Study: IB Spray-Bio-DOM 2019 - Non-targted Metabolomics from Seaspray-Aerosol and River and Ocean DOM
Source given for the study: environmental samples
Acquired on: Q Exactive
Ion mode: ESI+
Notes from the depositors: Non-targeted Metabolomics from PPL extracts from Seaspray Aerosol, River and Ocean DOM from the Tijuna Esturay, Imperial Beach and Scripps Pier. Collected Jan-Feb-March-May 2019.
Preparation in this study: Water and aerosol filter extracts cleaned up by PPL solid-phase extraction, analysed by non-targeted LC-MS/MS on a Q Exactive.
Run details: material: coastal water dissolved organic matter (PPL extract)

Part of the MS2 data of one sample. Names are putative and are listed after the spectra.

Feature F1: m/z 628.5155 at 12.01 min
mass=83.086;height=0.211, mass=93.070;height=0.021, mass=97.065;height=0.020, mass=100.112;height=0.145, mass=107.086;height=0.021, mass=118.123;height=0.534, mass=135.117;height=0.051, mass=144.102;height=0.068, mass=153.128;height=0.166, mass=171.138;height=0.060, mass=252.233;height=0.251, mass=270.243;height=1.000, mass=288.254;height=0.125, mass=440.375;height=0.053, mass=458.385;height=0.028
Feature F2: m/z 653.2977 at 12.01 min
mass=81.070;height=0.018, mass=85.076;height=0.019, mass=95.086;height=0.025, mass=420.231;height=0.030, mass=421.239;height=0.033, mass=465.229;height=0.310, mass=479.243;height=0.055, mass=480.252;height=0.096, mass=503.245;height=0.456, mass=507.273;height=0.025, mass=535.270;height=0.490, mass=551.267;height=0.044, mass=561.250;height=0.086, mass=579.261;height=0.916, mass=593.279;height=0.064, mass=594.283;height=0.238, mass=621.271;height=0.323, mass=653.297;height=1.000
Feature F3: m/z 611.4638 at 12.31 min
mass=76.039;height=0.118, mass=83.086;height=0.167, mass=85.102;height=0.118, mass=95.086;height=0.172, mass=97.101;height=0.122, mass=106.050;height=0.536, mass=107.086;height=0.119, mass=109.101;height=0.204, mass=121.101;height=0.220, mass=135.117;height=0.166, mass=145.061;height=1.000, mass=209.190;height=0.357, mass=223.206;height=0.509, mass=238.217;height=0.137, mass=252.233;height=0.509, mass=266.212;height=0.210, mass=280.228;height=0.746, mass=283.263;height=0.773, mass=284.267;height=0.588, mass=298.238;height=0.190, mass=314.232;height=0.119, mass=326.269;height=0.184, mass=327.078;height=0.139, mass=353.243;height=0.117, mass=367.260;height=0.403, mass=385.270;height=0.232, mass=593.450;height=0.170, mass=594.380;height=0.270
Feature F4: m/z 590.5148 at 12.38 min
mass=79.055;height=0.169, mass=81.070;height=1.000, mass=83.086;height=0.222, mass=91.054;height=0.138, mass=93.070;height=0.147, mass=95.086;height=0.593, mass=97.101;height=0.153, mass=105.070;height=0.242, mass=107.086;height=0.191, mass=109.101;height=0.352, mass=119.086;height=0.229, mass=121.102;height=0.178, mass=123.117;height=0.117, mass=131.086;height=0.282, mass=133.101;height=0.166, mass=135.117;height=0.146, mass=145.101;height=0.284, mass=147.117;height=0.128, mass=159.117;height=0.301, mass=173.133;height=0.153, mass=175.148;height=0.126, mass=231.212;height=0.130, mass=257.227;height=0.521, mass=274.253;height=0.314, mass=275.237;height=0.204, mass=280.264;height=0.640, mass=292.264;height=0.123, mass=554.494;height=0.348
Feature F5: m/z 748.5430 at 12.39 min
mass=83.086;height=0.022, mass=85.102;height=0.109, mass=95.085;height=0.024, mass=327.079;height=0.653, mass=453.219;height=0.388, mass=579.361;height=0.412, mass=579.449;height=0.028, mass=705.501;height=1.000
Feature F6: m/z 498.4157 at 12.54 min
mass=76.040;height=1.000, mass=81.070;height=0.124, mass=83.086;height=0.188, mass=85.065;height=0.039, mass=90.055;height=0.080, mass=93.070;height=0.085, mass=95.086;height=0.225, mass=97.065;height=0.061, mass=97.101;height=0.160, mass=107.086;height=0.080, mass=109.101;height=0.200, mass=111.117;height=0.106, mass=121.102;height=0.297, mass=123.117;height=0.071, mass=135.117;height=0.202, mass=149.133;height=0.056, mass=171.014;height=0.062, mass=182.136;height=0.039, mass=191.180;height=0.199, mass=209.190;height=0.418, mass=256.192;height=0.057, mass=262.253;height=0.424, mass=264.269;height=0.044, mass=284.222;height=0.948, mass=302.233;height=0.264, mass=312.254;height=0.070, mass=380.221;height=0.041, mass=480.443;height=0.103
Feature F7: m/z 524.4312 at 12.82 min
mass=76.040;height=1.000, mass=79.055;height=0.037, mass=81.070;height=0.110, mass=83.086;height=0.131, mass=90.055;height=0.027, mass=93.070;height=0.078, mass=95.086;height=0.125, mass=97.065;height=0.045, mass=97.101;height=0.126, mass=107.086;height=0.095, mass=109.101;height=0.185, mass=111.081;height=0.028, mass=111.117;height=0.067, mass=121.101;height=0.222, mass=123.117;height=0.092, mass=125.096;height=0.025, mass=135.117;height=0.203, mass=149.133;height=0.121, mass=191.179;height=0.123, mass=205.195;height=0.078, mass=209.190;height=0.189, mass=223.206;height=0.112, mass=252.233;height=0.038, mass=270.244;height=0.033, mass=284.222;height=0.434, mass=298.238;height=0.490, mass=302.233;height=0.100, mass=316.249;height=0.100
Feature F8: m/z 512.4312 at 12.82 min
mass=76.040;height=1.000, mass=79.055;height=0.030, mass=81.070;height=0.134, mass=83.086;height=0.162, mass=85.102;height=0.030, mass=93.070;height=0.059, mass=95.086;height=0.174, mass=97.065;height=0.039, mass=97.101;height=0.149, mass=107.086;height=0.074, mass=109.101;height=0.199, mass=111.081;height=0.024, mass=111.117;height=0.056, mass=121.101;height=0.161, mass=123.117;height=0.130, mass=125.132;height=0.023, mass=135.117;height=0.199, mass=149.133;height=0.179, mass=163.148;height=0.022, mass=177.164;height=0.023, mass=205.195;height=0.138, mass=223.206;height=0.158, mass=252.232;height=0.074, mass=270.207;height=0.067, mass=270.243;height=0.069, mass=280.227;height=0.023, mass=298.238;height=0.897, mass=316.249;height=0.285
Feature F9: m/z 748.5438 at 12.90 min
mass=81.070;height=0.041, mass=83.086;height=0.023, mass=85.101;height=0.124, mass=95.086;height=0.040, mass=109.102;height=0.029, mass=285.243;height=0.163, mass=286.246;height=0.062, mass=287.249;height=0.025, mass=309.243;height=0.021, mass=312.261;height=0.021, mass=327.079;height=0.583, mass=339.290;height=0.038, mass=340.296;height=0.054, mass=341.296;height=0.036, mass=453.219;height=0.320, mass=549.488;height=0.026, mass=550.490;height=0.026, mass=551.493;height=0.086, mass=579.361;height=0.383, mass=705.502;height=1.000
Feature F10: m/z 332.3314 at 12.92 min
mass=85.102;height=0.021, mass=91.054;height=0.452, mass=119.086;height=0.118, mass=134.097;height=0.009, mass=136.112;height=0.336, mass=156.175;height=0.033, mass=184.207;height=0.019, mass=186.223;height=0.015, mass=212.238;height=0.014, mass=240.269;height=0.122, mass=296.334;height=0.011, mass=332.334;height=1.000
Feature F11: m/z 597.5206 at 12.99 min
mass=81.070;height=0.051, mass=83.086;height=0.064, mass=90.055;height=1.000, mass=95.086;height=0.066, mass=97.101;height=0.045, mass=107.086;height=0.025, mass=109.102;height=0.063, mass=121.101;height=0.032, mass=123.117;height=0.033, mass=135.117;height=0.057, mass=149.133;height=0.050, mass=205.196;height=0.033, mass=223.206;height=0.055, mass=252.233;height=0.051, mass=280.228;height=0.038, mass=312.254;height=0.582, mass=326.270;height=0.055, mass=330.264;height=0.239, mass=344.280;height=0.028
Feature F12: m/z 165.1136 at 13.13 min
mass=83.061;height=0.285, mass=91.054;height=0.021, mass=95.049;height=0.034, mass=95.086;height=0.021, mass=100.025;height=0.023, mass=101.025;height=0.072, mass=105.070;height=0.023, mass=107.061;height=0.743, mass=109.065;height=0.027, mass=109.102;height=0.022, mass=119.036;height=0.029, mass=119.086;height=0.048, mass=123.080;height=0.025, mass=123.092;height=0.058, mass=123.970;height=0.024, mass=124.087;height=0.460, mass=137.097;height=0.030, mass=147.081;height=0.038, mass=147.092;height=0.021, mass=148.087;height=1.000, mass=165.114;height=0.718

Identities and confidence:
F1 (628.5155): Composition C36H70NO7+; not identified further. Likely class: Fatty Acyls. Confidence 1.00.
Annotated peaks: 83.086: C6H11+; 100.112: C6H14N+; 118.123: C6H16NO+; 135.117: C10H15+; 144.102: C7H14NO2+; 153.128: C10H17O+; 171.138: C10H19O2+; 252.233: C16H30NO+; 270.243: C16H32NO2+; 288.254: C16H34NO3+; 440.375: C26H50NO4+ (loss of C10H20O3)
F2 (653.2977): C37H41N4O7+; most likely C37H40N4O7 as [M+H]+. No structure assigned.
Candidates for C37H40N4O7 [M+H]+, with the chance of each: C=Cc1c(C)c2cc3nc(c4c5nc(cc6[nH]c(cc1[nH]2)c(C)c6CC)C(C)=C5C(=O)OC4(OC)C(=O)OC)C(CCC(=O)OC)C3C: 0.30; C=Cc1c2[nH]c(c1C)C=C1N=C(C(=C(O)C(=O)OC)C3=NC(=CC4=NC(=C2)C(C)=C4CC)C(C)=C3C(=O)OC)C(CCC(=O)OC)C1C: 0.24; CCC1=C(C=O)c2cc3[nH]c(cc4nc(c5c6[nH]c(cc1n2)c(C)c6C(=O)C5(OC)C(=O)OC)C(CCC(=O)OC)C4C)c(C)c3CC (in silico): 0.03; something else: 0.43
Annotated peaks: 479.243: C29H35O6+ (loss of C8H6N4O); 503.245: C32H31N4O2+ (loss of C5H10O5); 551.267: C33H35N4O4+ (loss of C4H6O3); 561.250: C34H33N4O4+ (loss of C3H8O3); 579.261: C34H35N4O5+ (loss of C3H6O2); 594.283: C35H38N4O5+•; 621.271: C36H37N4O6+ (loss of CH4O); 653.297: precursor
F3 (611.4638): Ion formula probably C34H63N2O7+.
Candidates for C34H62N2O7 [M+H]+, with the chance of each: CCCCC=CCCCCCCCC(=O)OC(CCCCCCC)CCCCCCC(=O)NCC(=O)NC(CO)C(=O)O: 0.13; CCCCCC=CCCCCCCCC(=O)OC(CCCCCC)CCCCCCC(=O)NCC(=O)NC(CO)C(=O)O: 0.04; something else: 0.83
Annotated peaks: 76.039: C2H6NO2+; 83.086: C6H11+; 85.102: C6H13+; 95.086: C7H11+; 97.101: C7H13+; 106.050: C3H8NO3+; 107.086: C8H11+; 109.101: C8H13+; 121.101: C9H13+; 135.117: C10H15+; 145.061: C5H9N2O3+; 209.190: C14H25O+; 223.206: C15H27O+; 238.217: C15H28NO+; 252.233: C16H30NO+; 266.212: C16H28NO2+; 280.228: C17H30NO2+; 283.263: C18H35O2+; 298.238: C17H32NO3+; 326.269: C19H36NO3+; 353.243: C19H33N2O4+; 367.260: C20H35N2O4+; 385.270: C20H37N2O5+
F4 (590.5148): Composition C37H68NO4+; not identified further. Confidence 0.98.
Annotated peaks: 79.055: C6H7+; 81.070: C6H9+; 83.086: C6H11+; 91.054: C7H7+; 93.070: C7H9+; 95.086: C7H11+; 97.101: C7H13+; 105.070: C8H9+; 107.086: C8H11+; 109.101: C8H13+; 119.086: C9H11+; 121.102: C9H13+; 123.117: C9H15+; 131.086: C10H11+; 133.101: C10H13+; 135.117: C10H15+; 145.101: C11H13+; 147.117: C11H15+; 159.117: C12H15+; 173.133: C13H17+; 175.148: C13H19+; 231.212: C17H27+; 257.227: C19H29+; 274.253: C19H32N+; 275.237: C19H31O+; 280.264: C18H34NO+; 292.264: C19H34NO+; 554.494: C37H64NO2+ (loss of 2 H2O)
F5 (748.5430): Unknown.
F6 (498.4157): C29H56NO5+; most likely C29H55NO5 as [M+H]+. No structure assigned. Confidence 1.00.
Annotated peaks: 76.040: C2H6NO2+; 81.070: C6H9+; 83.086: C6H11+; 90.055: C3H8NO2+; 93.070: C7H9+; 95.086: C7H11+; 97.065: C6H9O+; 97.101: C7H13+; 107.086: C8H11+; 109.101: C8H13+; 111.117: C8H15+; 121.102: C9H13+; 123.117: C9H15+; 135.117: C10H15+; 149.133: C11H17+; 191.180: C14H23+; 209.190: C14H25O+; 256.192: C14H26NO3+; 262.253: C18H32N+; 264.269: C18H34N+; 284.222: C16H30NO3+; 302.233: C16H32NO4+ (loss of C13H24O); 312.254: C18H34NO3+ (loss of C11H22O2)
F7 (524.4312): Composition C31H58NO5+; not identified further. Confidence 1.00.
Annotated peaks: 76.040: C2H6NO2+; 81.070: C6H9+; 83.086: C6H11+; 93.070: C7H9+; 95.086: C7H11+; 97.065: C6H9O+; 97.101: C7H13+; 107.086: C8H11+; 109.101: C8H13+; 111.117: C8H15+; 121.101: C9H13+; 123.117: C9H15+; 135.117: C10H15+; 149.133: C11H17+; 191.179: C14H23+; 205.195: C15H25+; 209.190: C14H25O+; 223.206: C15H27O+; 284.222: C16H30NO3+; 298.238: C17H32NO3+; 302.233: C16H32NO4+; 316.249: C17H34NO4+
F8 (512.4312): Composition C30H58NO5+; not identified further. Likely class: Carboxylic acids and derivatives. Confidence 1.00.
Annotated peaks: 76.040: C2H6NO2+; 81.070: C6H9+; 83.086: C6H11+; 93.070: C7H9+; 95.086: C7H11+; 97.101: C7H13+; 107.086: C8H11+; 109.101: C8H13+; 111.117: C8H15+; 121.101: C9H13+; 123.117: C9H15+; 135.117: C10H15+; 149.133: C11H17+; 205.195: C15H25+; 223.206: C15H27O+; 252.232: C16H30NO+; 270.207: C15H28NO3+; 270.243: C16H32NO2+; 298.238: C17H32NO3+; 316.249: C17H34NO4+ (loss of C13H24O)
F9 (748.5438): Unknown.
F10 (332.3314): Unknown.
F11 (597.5206): Composition C35H69N2O5+; not identified further.
Annotated peaks: 81.070: C6H9+; 83.086: C6H11+; 90.055: C3H8NO2+; 95.086: C7H11+; 97.101: C7H13+; 109.102: C8H13+; 135.117: C10H15+; 149.133: C11H17+; 223.206: C15H27O+; 252.233: C16H30NO+; 312.254: C18H34NO3+; 326.270: C19H36NO3+; 330.264: C18H36NO4+
F12 (165.1136): Composition C8H13N4+; not identified further. Confidence 1.00.
Annotated peaks: 83.061: C4H7N2+ (loss of C4H6N2); 107.061: C6H7N2+ (loss of C2H6N2); 123.092: C7H11N2+ (loss of CH2N2); 124.087: C6H10N3+ (loss of C2H3N); 148.087: C8H10N3+ (loss of NH3); 165.114: precursor
